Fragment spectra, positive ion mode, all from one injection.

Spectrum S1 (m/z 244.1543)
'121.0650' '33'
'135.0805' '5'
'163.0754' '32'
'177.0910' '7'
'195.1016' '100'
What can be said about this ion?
Ion formula C12H22NO4+; adduct and structure open. Retention 519 s.
Annotated peaks: 121.0650 C8H9O+ | 135.0805 C9H11O+ | 163.0754 C10H11O2+ | 177.0910 C11H13O2+ | 195.1016 C11H15O3+

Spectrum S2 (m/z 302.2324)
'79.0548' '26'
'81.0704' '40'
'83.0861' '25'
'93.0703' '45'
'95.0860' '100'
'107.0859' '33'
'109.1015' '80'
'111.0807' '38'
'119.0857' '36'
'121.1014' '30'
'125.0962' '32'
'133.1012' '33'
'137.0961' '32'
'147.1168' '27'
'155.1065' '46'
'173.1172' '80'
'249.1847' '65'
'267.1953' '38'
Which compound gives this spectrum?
Ion formula C16H32NO4+; adduct and structure open. Retention 504 s.
Annotated peaks: 79.0548 C6H7+ | 81.0704 C6H9+ | 83.0861 C6H11+ | 93.0703 C7H9+ | 95.0860 C7H11+ | 107.0859 C8H11+ | 109.1015 C8H13+ | 111.0807 C7H11O+ | 119.0857 C9H11+ | 121.1014 C9H13+ | 125.0962 C8H13O+ | 133.1012 C10H13+ | 137.0961 C9H13O+ | 147.1168 C11H15+ | 155.1065 C9H15O2+ | 173.1172 C9H17O3+ | 249.1847 C16H25O2+ | 267.1953 C16H27O3+

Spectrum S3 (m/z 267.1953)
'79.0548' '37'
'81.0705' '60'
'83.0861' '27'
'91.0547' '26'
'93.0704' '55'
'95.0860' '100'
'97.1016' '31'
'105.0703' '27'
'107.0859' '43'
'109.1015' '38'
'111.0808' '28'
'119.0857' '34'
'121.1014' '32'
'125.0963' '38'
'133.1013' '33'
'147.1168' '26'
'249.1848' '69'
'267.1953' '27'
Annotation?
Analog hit: FA 18:2;O3 | [M+H-2H2O]+ | delta -26.0157 | -C2H2. Ion formula C16H27O3+. Treat the relationship as a lead only. Co-elutes with S2, which gives this ion as a fragment: possibly formed in the source. Retention 503 s.
Annotated peaks: 79.0548 C6H7+ | 81.0705 C6H9+ | 83.0861 C6H11+ | 91.0547 C7H7+ | 93.0704 C7H9+ | 95.0860 C7H11+ | 97.1016 C7H13+ | 105.0703 C8H9+ | 107.0859 C8H11+ | 109.1015 C8H13+ | 111.0808 C7H11O+ | 119.0857 C9H11+ | 121.1014 C9H13+ | 125.0963 C8H13O+ | 133.1013 C10H13+ | 147.1168 C11H15+ | 249.1848 C16H25O2+ | 267.1953 C16H27O3+ precursor

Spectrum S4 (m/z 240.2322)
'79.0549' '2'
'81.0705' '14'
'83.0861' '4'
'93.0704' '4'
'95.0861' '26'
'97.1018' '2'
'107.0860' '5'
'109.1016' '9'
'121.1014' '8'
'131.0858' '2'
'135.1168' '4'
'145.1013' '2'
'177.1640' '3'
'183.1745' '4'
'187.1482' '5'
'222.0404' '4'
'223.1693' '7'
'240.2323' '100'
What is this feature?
Ion formula C15H30NO+; adduct and structure open. Retention 514 s.
Annotated peaks: 79.0549 C6H7+ | 81.0705 C6H9+ | 83.0861 C6H11+ | 93.0704 C7H9+ | 95.0861 C7H11+ | 97.1018 C7H13+ | 107.0860 C8H11+ | 109.1016 C8H13+ | 121.1014 C9H13+ | 177.1640 C13H21+ | 183.1745 C12H23O+ | 240.2323 C15H30NO+ precursor

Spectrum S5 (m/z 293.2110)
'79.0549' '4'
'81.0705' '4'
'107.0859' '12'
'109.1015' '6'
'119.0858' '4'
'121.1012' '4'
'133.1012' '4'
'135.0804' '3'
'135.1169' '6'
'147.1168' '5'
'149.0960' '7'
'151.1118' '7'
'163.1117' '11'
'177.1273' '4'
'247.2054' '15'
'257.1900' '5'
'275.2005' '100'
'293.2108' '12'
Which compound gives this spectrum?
Ion formula C18H29O3+; adduct and structure open. Retention 487 s.
Annotated peaks: 79.0549 C6H7+ | 107.0859 C8H11+ | 109.1015 C8H13+ | 119.0858 C9H11+ | 121.1012 C9H13+ | 133.1012 C10H13+ | 135.1169 C10H15+ | 147.1168 C11H15+ | 149.0960 C10H13O+ | 151.1118 C10H15O+ | 163.1117 C11H15O+ | 247.2054 C17H27O+ | 257.1900 C18H25O+ | 275.2005 C18H27O2+ | 293.2108 C18H29O3+ precursor

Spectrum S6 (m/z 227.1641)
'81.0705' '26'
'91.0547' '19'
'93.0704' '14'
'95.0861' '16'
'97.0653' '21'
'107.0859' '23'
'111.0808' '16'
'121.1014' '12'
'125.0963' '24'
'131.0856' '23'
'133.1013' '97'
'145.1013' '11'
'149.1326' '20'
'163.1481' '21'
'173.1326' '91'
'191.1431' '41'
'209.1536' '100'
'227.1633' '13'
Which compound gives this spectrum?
Ion formula C13H23O3+; adduct and structure open. Retention 492 s.
Annotated peaks: 81.0705 C6H9+ | 91.0547 C7H7+ | 93.0704 C7H9+ | 95.0861 C7H11+ | 97.0653 C6H9O+ | 107.0859 C8H11+ | 111.0808 C7H11O+ | 121.1014 C9H13+ | 125.0963 C8H13O+ | 131.0856 C10H11+ | 133.1013 C10H13+ | 145.1013 C11H13+ | 149.1326 C11H17+ | 163.1481 C12H19+ | 173.1326 C13H17+ | 191.1431 C13H19O+ | 209.1536 C13H21O2+ | 227.1633 C13H23O3+ precursor

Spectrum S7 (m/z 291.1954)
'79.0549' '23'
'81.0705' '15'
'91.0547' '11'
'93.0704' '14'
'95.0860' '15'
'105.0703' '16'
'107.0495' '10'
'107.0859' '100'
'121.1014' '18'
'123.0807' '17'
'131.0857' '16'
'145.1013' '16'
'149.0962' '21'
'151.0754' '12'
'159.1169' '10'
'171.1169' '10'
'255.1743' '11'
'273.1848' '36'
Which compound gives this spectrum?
Ion formula C18H27O3+; adduct and structure open. Retention 523 s.
Annotated peaks: 79.0549 C6H7+ | 81.0705 C6H9+ | 91.0547 C7H7+ | 93.0704 C7H9+ | 95.0860 C7H11+ | 105.0703 C8H9+ | 107.0495 C7H7O+ | 107.0859 C8H11+ | 121.1014 C9H13+ | 123.0807 C8H11O+ | 131.0857 C10H11+ | 145.1013 C11H13+ | 149.0962 C10H13O+ | 151.0754 C9H11O2+ | 159.1169 C12H15+ | 171.1169 C13H15+ | 255.1743 C18H23O+ | 273.1848 C18H25O2+

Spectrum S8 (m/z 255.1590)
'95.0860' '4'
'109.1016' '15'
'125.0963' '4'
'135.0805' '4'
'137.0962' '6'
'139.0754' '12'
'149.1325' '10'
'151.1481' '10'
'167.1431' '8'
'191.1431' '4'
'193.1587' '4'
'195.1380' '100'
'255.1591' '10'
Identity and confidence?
Ion formula C14H23O4+; adduct and structure open. Retention 507 s.
Annotated peaks: 95.0860 C7H11+ | 109.1016 C8H13+ | 137.0962 C9H13O+ | 139.0754 C8H11O2+ | 149.1325 C11H17+ | 151.1481 C11H19+ | 167.1431 C11H19O+ | 195.1380 C12H19O2+ | 255.1591 C14H23O4+ precursor

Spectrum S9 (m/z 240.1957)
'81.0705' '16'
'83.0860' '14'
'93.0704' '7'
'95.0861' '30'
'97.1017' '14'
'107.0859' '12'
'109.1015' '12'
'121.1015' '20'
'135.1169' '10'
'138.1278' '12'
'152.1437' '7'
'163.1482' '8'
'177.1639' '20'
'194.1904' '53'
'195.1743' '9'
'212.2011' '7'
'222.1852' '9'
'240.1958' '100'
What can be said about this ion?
Ion formula C14H26NO2+; adduct and structure open. Retention 489 s.
Annotated peaks: 81.0705 C6H9+ | 83.0860 C6H11+ | 93.0704 C7H9+ | 95.0861 C7H11+ | 97.1017 C7H13+ | 107.0859 C8H11+ | 109.1015 C8H13+ | 121.1015 C9H13+ | 135.1169 C10H15+ | 138.1278 C9H16N+ | 152.1437 C10H18N+ | 163.1482 C12H19+ | 177.1639 C13H21+ | 194.1904 C13H24N+ | 195.1743 C13H23O+ | 212.2011 C13H26NO+ | 222.1852 C14H24NO+ | 240.1958 C14H26NO2+ precursor

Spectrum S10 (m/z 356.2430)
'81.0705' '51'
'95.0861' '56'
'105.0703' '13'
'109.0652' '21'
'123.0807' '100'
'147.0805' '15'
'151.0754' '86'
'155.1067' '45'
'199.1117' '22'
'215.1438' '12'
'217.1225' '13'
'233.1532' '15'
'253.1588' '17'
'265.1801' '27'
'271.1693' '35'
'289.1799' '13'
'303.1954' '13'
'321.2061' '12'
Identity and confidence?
Likely formula C19H30O5 ([M+NH4]+, ion C19H34NO5+). Retention 490 s.
Annotated peaks: 81.0705 C6H9+ | 95.0861 C7H11+ | 105.0703 C8H9+ | 109.0652 C7H9O+ | 123.0807 C8H11O+ | 147.0805 C10H11O+ | 151.0754 C9H11O2+ | 155.1067 C9H15O2+ | 253.1588 C18H21O+ | 265.1801 C16H25O3+ | 271.1693 C18H23O2+ | 289.1799 C18H25O3+ | 303.1954 C19H27O3+ | 321.2061 C19H29O4+

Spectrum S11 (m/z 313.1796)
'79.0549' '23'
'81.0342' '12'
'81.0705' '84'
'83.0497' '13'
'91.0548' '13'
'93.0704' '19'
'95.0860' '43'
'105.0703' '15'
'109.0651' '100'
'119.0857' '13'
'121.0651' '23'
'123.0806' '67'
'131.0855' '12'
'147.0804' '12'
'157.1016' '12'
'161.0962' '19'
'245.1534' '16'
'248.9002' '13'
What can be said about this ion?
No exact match. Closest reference: norethindrone, C#CC1(O)CCC2C3CC=C4CC(=O)CCC4C3CCC21C ([M+H]+ 299.2006), shifted by +13.9793 (+O -H2). Formula C20H24O3, [M+H]+. The scaffold is a hypothesis. Retention 497 s.
Annotated peaks: 79.0549 C6H7+ | 81.0342 C5H5O+ | 81.0705 C6H9+ | 83.0497 C5H7O+ | 91.0548 C7H7+ | 93.0704 C7H9+ | 95.0860 C7H11+ | 105.0703 C8H9+ | 109.0651 C7H9O+ | 119.0857 C9H11+ | 121.0651 C8H9O+ | 123.0806 C8H11O+ | 131.0855 C10H11+ | 147.0804 C10H11O+ | 157.1016 C12H13+ | 161.0962 C11H13O+ | 245.1534 C16H21O2+

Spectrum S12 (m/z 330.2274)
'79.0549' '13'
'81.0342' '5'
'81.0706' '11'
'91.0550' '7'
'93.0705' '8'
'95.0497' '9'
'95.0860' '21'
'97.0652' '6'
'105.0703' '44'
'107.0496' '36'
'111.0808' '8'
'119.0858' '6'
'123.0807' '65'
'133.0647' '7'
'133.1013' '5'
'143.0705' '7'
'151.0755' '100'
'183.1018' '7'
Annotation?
Likely formula C17H28O5 ([M+NH4]+, ion C17H32NO5+). Retention 516 s.
Annotated peaks: 79.0549 C6H7+ | 81.0342 C5H5O+ | 81.0706 C6H9+ | 91.0550 C7H7+ | 93.0705 C7H9+ | 95.0497 C6H7O+ | 95.0860 C7H11+ | 97.0652 C6H9O+ | 105.0703 C8H9+ | 107.0496 C7H7O+ | 111.0808 C7H11O+ | 119.0858 C9H11+ | 123.0807 C8H11O+ | 133.0647 C9H9O+ | 133.1013 C10H13+ | 143.0705 C7H11O3+ | 151.0755 C9H11O2+ | 183.1018 C10H15O3+

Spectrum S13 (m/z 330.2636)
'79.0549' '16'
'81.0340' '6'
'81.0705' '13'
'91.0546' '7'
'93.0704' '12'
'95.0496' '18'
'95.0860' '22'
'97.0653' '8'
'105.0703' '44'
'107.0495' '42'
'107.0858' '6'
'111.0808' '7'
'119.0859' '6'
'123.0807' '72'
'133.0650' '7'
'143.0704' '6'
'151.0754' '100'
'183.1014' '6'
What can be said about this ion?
Ion formula C18H36NO4+; adduct and structure open. Retention 504 s.
Annotated peaks: 79.0549 C6H7+ | 81.0340 C5H5O+ | 81.0705 C6H9+ | 91.0546 C7H7+ | 93.0704 C7H9+ | 95.0496 C6H7O+ | 95.0860 C7H11+ | 97.0653 C6H9O+ | 105.0703 C8H9+ | 107.0495 C7H7O+ | 107.0858 C8H11+ | 111.0808 C7H11O+ | 119.0859 C9H11+ | 123.0807 C8H11O+ | 133.0650 C9H9O+ | 143.0704 C7H11O3+ | 151.0754 C9H11O2+

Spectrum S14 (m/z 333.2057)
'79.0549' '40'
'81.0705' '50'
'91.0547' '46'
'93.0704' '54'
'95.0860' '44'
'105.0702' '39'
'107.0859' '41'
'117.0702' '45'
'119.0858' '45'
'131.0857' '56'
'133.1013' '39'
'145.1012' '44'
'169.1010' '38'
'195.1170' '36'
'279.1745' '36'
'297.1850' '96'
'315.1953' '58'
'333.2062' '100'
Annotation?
Ion formula C20H29O4+; adduct and structure open. Retention 492 s.
Annotated peaks: 79.0549 C6H7+ | 81.0705 C6H9+ | 91.0547 C7H7+ | 93.0704 C7H9+ | 95.0860 C7H11+ | 105.0702 C8H9+ | 107.0859 C8H11+ | 117.0702 C9H9+ | 119.0858 C9H11+ | 131.0857 C10H11+ | 133.1013 C10H13+ | 145.1012 C11H13+ | 169.1010 C13H13+ | 279.1745 C20H23O+ | 297.1850 C20H25O2+ | 315.1953 C20H27O3+ | 333.2062 C20H29O4+ precursor

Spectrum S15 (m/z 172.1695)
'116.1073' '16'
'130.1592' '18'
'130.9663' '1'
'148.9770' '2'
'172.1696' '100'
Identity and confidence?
Likely formula C10H21NO ([M+H]+, ion C10H22NO+). Class: Carboxylic acids and derivatives. Retention 504 s.
Annotated peaks: 116.1073 C6H14NO+ | 130.1592 C8H20N+ | 172.1696 C10H22NO+ precursor
Ranked candidates for C10H21NO [M+H]+: N,N-Dibutylacetamide, CCCCN(CCCC)C(C)=O (0.17) | not listed (0.83)

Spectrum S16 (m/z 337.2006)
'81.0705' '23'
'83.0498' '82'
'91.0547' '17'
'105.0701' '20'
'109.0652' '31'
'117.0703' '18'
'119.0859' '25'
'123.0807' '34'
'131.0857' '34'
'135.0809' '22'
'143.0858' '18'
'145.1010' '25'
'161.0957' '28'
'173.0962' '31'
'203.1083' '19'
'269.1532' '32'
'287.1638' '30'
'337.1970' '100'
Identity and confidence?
Unknown. Retention 505 s.

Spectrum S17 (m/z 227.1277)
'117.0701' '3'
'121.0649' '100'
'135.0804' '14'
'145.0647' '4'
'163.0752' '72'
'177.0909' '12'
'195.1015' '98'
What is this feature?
Likely formula C12H18O4 ([M+H]+, ion C12H19O4+). Retention 519 s.
Annotated peaks: 121.0649 C8H9O+ | 135.0804 C9H11O+ | 163.0752 C10H11O2+ | 177.0909 C11H13O2+ | 195.1015 C11H15O3+

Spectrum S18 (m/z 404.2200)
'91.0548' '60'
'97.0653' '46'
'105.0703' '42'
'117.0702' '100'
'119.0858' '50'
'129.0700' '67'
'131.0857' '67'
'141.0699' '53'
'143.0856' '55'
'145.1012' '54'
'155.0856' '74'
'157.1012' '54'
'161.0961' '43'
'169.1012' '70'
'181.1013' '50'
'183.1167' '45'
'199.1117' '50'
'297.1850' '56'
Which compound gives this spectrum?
Ion formula C20H35ClNO5+; adduct and structure open. This ion alone may not settle the call. Retention 485 s.
Annotated peaks: 91.0548 C7H7+ | 97.0653 C6H9O+ | 105.0703 C8H9+ | 117.0702 C9H9+ | 119.0858 C9H11+ | 129.0700 C10H9+ | 131.0857 C10H11+ | 141.0699 C11H9+ | 143.0856 C11H11+ | 145.1012 C11H13+ | 155.0856 C12H11+ | 157.1012 C12H13+ | 161.0961 C11H13O+ | 169.1012 C13H13+ | 181.1013 C14H13+ | 183.1167 C14H15+ | 199.1117 C14H15O+ | 297.1850 C17H28ClNO+•

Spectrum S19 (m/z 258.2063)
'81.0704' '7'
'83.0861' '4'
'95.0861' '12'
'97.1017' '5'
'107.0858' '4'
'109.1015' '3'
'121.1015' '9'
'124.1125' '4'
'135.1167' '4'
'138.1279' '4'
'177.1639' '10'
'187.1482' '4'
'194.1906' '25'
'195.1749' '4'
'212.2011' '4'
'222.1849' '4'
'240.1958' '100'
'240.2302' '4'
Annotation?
Likely formula C14H27NO3 ([M+H]+, ion C14H28NO3+). Class: Fatty Acyls. Retention 491 s.
Annotated peaks: 81.0704 C6H9+ | 95.0861 C7H11+ | 97.1017 C7H13+ | 121.1015 C9H13+ | 135.1167 C10H15+ | 138.1279 C9H16N+ | 177.1639 C13H21+ | 194.1906 C13H24N+ | 195.1749 C13H23O+ | 240.1958 C14H26NO2+
Ranked candidates for C14H27NO3 [M+H]+: 14-amino-14-oxotetradecanoic acid, NC(=O)CCCCCCCCCCCCC(=O)O (in silico) (0.12) | 14-amino-7-oxotetradecanoic acid, NCCCCCCCC(=O)CCCCCC(=O)O (0.06) | not listed (0.82)

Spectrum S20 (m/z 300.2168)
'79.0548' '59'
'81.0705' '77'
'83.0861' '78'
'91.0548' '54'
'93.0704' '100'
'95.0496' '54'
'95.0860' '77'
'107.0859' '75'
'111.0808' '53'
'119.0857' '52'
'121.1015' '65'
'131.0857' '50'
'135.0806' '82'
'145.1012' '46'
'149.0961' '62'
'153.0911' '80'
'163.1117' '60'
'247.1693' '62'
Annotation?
Ion formula C16H30NO4+; adduct and structure open. Retention 501 s.
Annotated peaks: 79.0548 C6H7+ | 81.0705 C6H9+ | 83.0861 C6H11+ | 91.0548 C7H7+ | 93.0704 C7H9+ | 95.0496 C6H7O+ | 95.0860 C7H11+ | 107.0859 C8H11+ | 111.0808 C7H11O+ | 119.0857 C9H11+ | 121.1015 C9H13+ | 131.0857 C10H11+ | 135.0806 C9H11O+ | 145.1012 C11H13+ | 149.0961 C10H13O+ | 153.0911 C9H13O2+ | 163.1117 C11H15O+ | 247.1693 C16H23O2+

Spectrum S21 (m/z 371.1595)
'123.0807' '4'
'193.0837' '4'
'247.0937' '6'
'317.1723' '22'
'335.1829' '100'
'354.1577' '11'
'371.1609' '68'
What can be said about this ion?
Likely formula C17H29ClO5 ([M+Na]+, ion C17H29ClNaO5+). Retention 486 s.
Annotated peaks: 123.0807 C8H11O+ | 335.1829 C17H28NaO5+ | 371.1609 C17H29ClNaO5+ precursor

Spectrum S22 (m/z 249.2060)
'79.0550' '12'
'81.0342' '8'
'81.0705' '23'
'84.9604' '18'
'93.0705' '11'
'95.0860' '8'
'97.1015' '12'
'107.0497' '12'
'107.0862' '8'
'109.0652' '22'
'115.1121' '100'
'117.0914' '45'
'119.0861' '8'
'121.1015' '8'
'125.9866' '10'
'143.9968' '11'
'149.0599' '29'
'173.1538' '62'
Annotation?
Likely formula C13H28O4 ([M+H]+, ion C13H29O4+). Class: Organooxygen compounds. Retention 483 s.
Annotated peaks: 79.0550 C6H7+ | 81.0342 C5H5O+ | 81.0705 C6H9+ | 93.0705 C7H9+ | 95.0860 C7H11+ | 97.1015 C7H13+ | 107.0862 C8H11+ | 109.0652 C7H9O+ | 115.1121 C7H15O+ | 117.0914 C6H13O2+ | 119.0861 C9H11+ | 121.1015 C9H13+ | 173.1538 C10H21O2+

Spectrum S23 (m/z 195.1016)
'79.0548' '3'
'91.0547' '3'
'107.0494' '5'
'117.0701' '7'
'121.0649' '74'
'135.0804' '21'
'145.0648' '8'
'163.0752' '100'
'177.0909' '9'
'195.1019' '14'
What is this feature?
Level 3: related to the [M+H-H2O]+ ion of Vanylglycol, COc1cc(C(O)CO)ccc1O, with +C2H4 (+28.0313 Da). That gives C11H15O3+. Treat the relationship as a lead only. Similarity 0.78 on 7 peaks. Co-elutes with S17, which gives this ion as a fragment: possibly formed in the source. Retention 519 s.
Annotated peaks: 79.0548 C6H7+ | 91.0547 C7H7+ | 107.0494 C7H7O+ | 121.0649 C8H9O+ | 135.0804 C9H11O+ | 163.0752 C10H11O2+ | 177.0909 C11H13O2+ | 195.1019 C11H15O3+ precursor

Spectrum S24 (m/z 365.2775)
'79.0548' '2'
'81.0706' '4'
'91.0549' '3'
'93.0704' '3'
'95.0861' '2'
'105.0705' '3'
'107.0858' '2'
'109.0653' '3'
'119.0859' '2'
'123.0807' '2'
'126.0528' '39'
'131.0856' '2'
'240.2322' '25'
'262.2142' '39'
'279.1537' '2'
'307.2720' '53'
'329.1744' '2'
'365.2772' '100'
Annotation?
[M+Na]+ of C19H38N2O3: Lauramidopropyl betaine, CCCCCCCCCCCC(=O)NCCC[N+](C)(C)CC(=O)[O-], or an isomer much like it. Class: Carboxylic acids and derivatives. Retention 515 s.
Annotated peaks: 81.0706 C6H9+ | 91.0549 C7H7+ | 93.0704 C7H9+ | 105.0705 C8H9+ | 109.0653 C7H9O+ | 126.0528 C4H9NNaO2+ | 240.2322 C15H30NO+ | 262.2142 C15H29NNaO+ | 307.2720 C17H36N2NaO+ | 365.2772 C19H38N2NaO3+ precursor
Ranked candidates for C19H38N2O3 [M+Na]+: Lauramidopropyl betaine, CCCCCCCCCCCC(=O)NCCC[N+](C)(C)CC(=O)[O-] (0.91) | not listed (0.09)

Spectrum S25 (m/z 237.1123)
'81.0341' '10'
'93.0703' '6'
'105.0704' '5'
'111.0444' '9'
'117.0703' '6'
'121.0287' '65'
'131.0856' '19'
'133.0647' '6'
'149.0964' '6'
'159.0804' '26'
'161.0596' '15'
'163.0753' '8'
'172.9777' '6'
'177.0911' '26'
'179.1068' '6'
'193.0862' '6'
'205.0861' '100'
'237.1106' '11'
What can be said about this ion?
Ion formula C13H17O4+; adduct and structure open. Retention 514 s.
Annotated peaks: 81.0341 C5H5O+ | 93.0703 C7H9+ | 105.0704 C8H9+ | 111.0444 C6H7O2+ | 117.0703 C9H9+ | 121.0287 C7H5O2+ | 131.0856 C10H11+ | 133.0647 C9H9O+ | 149.0964 C10H13O+ | 159.0804 C11H11O+ | 161.0596 C10H9O2+ | 163.0753 C10H11O2+ | 177.0911 C11H13O2+ | 179.1068 C11H15O2+ | 193.0862 C11H13O3+ | 205.0861 C12H13O3+ | 237.1106 C13H17O4+ precursor
Ranked candidates for C13H16O4 [M+H]+: COC(=O)CCCCC(=O)C=Cc1ccco1 (in silico) (0.08) | COC(=O)C1CC(C)C(=O)CC1c1ccco1 (0.05) | not listed (0.87)

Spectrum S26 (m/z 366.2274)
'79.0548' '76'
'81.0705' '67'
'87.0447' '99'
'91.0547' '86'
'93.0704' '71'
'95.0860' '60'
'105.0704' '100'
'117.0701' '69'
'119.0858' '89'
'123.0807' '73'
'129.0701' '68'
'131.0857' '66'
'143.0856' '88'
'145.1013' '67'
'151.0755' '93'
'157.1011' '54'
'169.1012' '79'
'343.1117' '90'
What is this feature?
Likely formula C20H28O5 ([M+NH4]+, ion C20H32NO5+). Retention 517 s.
Annotated peaks: 79.0548 C6H7+ | 81.0705 C6H9+ | 87.0447 C4H7O2+ | 91.0547 C7H7+ | 93.0704 C7H9+ | 95.0860 C7H11+ | 105.0704 C8H9+ | 117.0701 C9H9+ | 119.0858 C9H11+ | 123.0807 C8H11O+ | 129.0701 C10H9+ | 131.0857 C10H11+ | 143.0856 C11H11+ | 145.1013 C11H13+ | 151.0755 C9H11O2+ | 157.1011 C12H13+ | 169.1012 C13H13+
Ranked candidates for C20H28O5 [M+NH4]+: CCC=CCC1C(=O)C=CC1(CCCCC1CCC(=O)O1)OC(C)=O (0.32) | not listed (0.68)

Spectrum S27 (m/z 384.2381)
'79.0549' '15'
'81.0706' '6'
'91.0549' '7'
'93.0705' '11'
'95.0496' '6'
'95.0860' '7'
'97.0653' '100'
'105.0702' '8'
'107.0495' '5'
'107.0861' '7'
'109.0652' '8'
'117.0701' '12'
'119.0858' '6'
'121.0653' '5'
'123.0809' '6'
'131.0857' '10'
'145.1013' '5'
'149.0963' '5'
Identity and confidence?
Ion formula C20H34NO6+; adduct and structure open. Retention 496 s.
Annotated peaks: 79.0549 C6H7+ | 81.0706 C6H9+ | 91.0549 C7H7+ | 93.0705 C7H9+ | 95.0496 C6H7O+ | 95.0860 C7H11+ | 97.0653 C6H9O+ | 105.0702 C8H9+ | 107.0495 C7H7O+ | 107.0861 C8H11+ | 109.0652 C7H9O+ | 117.0701 C9H9+ | 119.0858 C9H11+ | 121.0653 C8H9O+ | 123.0809 C8H11O+ | 131.0857 C10H11+ | 145.1013 C11H13+ | 149.0963 C10H13O+

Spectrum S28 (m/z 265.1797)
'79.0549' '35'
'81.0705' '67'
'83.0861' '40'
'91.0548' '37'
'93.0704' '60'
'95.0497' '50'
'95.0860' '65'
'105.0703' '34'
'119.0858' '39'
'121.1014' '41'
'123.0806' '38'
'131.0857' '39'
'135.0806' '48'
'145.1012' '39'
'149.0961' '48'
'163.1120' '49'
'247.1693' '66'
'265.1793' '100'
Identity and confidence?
Ion formula C16H25O3+; adduct and structure open. Retention 501 s.
Annotated peaks: 79.0549 C6H7+ | 81.0705 C6H9+ | 83.0861 C6H11+ | 91.0548 C7H7+ | 93.0704 C7H9+ | 95.0497 C6H7O+ | 95.0860 C7H11+ | 105.0703 C8H9+ | 119.0858 C9H11+ | 121.1014 C9H13+ | 123.0806 C8H11O+ | 131.0857 C10H11+ | 135.0806 C9H11O+ | 145.1012 C11H13+ | 149.0961 C10H13O+ | 163.1120 C11H15O+ | 247.1693 C16H23O2+ | 265.1793 C16H25O3+ precursor

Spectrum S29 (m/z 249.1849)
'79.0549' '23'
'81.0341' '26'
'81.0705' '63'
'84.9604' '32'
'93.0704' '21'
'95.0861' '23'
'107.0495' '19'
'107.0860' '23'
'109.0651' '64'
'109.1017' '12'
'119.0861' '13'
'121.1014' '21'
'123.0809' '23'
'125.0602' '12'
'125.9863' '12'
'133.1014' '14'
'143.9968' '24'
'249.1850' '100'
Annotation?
Ion formula C16H25O2+; adduct and structure open. Retention 512 s.
Annotated peaks: 79.0549 C6H7+ | 81.0341 C5H5O+ | 81.0705 C6H9+ | 93.0704 C7H9+ | 95.0861 C7H11+ | 107.0495 C7H7O+ | 107.0860 C8H11+ | 109.0651 C7H9O+ | 109.1017 C8H13+ | 119.0861 C9H11+ | 121.1014 C9H13+ | 123.0809 C8H11O+ | 125.0602 C7H9O2+ | 133.1014 C10H13+ | 249.1850 C16H25O2+ precursor

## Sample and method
Species: Pseudo-nitzschia australis
Mass spectrometer: Q Exactive
Preparation in this study: Cells extracted with 20% MeOH; supernatants enriched and desalted by PPL solid phase extraction. Q Exactive, top5 DDA MS/MS, positive mode.
Extract: 20% methanol
Method: Q Exactive, positive mode, top5 DDA
Material: cell extract
Project: Pseudonitzschia Cell Extracts 191228
